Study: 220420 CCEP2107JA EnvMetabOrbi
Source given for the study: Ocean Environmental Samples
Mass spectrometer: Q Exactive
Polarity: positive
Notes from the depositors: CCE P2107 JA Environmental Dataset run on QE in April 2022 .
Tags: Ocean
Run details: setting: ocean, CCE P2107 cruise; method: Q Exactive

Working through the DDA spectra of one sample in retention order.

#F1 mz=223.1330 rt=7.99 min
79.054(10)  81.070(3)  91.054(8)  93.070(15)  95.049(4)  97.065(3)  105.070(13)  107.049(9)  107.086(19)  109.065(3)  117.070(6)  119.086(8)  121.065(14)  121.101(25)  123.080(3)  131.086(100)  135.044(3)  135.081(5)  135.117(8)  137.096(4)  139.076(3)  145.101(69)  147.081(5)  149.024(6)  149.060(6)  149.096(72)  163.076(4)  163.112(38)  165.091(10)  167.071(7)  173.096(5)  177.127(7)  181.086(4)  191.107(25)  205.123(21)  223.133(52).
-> Fragments: 163.112 C11H15O+, 149.096 C10H13O+, 145.101 C11H13+, 131.086 C10H11+. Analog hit: Methyl jasmonate | CCC=CCC1C(=O)CCC1CC(=O)OC | [M+H]+ | delta -2.0157 | -H2. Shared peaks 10, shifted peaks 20. Ion C13H19O3+, neutral C13H18O3. Probably two fewer hydrogens (one more ring or double bond); the site is not known. The scaffold is a hypothesis.

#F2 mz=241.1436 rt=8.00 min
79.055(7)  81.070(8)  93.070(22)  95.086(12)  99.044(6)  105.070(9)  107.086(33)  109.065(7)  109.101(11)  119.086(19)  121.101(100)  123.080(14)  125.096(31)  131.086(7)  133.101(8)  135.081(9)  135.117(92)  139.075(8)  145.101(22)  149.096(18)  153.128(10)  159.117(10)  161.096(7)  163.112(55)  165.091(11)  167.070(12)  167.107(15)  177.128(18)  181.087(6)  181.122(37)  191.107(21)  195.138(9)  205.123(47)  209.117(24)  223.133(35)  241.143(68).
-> Likely formula C13H20O4 ([M+H]+, ion C13H21O4+).

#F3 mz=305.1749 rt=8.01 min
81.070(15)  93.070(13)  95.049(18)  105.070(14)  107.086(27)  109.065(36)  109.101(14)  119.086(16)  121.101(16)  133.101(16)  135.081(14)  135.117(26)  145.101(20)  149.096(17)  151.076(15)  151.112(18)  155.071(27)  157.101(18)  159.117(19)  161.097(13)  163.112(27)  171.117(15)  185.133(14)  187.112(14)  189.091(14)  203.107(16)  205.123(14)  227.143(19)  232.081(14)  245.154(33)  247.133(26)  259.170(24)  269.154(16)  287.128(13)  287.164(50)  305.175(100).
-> Fragment formulas: 287.164 C18H23O3+, 245.154 C16H21O2+, 109.065 C7H9O+. Ion formula C18H25O4+; adduct and structure open.

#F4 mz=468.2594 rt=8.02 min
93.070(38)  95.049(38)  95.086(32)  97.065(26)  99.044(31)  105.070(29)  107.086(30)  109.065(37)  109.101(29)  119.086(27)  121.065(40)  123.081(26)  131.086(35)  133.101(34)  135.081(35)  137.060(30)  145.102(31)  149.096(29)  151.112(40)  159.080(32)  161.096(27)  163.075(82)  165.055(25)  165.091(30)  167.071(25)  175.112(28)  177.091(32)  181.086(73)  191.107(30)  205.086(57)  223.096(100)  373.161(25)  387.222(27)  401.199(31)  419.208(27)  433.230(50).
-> Likely formula C24H34O8 ([M+NH4]+, ion C24H38NO8+).

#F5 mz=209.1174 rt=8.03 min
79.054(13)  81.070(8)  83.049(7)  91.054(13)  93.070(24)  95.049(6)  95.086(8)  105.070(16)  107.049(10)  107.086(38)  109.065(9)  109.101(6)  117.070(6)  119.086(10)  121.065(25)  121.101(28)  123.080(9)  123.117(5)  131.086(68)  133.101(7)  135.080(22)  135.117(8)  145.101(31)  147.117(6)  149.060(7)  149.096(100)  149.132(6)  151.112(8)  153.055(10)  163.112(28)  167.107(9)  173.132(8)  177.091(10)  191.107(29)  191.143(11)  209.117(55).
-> Fragment formulas: 149.096 C10H13O+, 145.101 C11H13+, 131.086 C10H11+, 107.086 C8H11+. Ion formula C12H17O3+; adduct and structure open.

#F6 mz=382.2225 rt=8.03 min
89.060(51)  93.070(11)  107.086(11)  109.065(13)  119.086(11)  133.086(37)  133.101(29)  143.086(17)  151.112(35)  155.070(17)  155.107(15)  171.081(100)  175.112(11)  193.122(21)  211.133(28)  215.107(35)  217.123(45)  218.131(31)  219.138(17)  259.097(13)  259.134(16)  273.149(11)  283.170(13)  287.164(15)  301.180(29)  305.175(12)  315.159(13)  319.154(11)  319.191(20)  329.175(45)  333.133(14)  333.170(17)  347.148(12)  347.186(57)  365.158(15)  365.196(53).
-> Likely formula C20H28O6 ([M+NH4]+, ion C20H32NO6+).

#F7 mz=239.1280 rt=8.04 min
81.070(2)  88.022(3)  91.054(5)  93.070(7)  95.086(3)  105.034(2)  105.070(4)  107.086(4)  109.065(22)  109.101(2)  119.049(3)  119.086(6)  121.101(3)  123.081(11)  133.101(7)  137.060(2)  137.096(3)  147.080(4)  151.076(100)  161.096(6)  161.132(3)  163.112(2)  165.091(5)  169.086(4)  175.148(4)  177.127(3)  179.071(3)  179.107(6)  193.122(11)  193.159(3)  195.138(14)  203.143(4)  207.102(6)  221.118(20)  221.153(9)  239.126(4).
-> Fragments: 221.118 C13H17O3+, 195.138 C12H19O2+, 193.122 C12H17O2+, 151.076 C9H11O2+, 123.081 C8H11O+, 109.065 C7H9O+. Ion formula C13H19O4+; adduct and structure open.

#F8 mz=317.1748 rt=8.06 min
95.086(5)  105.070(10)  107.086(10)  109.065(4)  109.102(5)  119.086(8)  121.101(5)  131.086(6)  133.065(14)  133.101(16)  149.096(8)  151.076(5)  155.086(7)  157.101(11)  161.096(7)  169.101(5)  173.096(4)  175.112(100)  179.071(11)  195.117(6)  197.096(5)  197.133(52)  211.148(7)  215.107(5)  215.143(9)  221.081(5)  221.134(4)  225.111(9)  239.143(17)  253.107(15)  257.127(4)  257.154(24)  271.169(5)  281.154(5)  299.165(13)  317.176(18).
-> Ion formula C19H25O4+; adduct and structure open.

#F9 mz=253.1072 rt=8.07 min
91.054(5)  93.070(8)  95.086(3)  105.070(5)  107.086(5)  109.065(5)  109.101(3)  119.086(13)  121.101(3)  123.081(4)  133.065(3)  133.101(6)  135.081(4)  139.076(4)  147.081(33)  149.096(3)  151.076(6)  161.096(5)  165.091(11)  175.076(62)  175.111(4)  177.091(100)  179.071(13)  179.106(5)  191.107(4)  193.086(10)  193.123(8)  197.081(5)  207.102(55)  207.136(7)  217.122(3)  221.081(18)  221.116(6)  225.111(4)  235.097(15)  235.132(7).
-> Ion formula C13H17O5+; adduct and structure open.

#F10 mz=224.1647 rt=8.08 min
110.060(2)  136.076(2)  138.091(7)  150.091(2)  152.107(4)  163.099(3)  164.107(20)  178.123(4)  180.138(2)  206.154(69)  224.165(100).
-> Likely formula C13H21NO2 ([M+H]+, ion C13H22NO2+).

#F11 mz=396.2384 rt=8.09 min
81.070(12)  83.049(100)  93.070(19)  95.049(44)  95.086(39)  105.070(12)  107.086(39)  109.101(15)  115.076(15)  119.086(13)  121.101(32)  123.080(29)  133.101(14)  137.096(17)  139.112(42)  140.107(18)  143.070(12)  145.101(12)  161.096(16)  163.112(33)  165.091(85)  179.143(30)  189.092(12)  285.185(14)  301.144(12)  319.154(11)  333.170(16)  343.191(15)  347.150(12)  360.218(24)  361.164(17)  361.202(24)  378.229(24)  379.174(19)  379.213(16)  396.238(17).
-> Ion formula C21H34NO6+; adduct and structure open.

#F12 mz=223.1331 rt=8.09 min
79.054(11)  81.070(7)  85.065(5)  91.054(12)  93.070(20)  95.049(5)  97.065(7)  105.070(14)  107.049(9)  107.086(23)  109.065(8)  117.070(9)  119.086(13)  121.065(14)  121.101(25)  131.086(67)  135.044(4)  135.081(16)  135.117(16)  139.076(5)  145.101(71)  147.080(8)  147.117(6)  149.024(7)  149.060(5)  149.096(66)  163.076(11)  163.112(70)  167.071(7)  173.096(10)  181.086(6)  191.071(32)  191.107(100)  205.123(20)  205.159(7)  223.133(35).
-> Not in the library, but it fragments like Methyl jasmonate (CCC=CCC1C(=O)CCC1CC(=O)OC) offset by -2.0157 = -H2. 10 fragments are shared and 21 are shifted. Likely C13H18O3, observed as [M+H]+. Likely change: two fewer hydrogens (one more ring or double bond). Treat the relationship as a lead only.
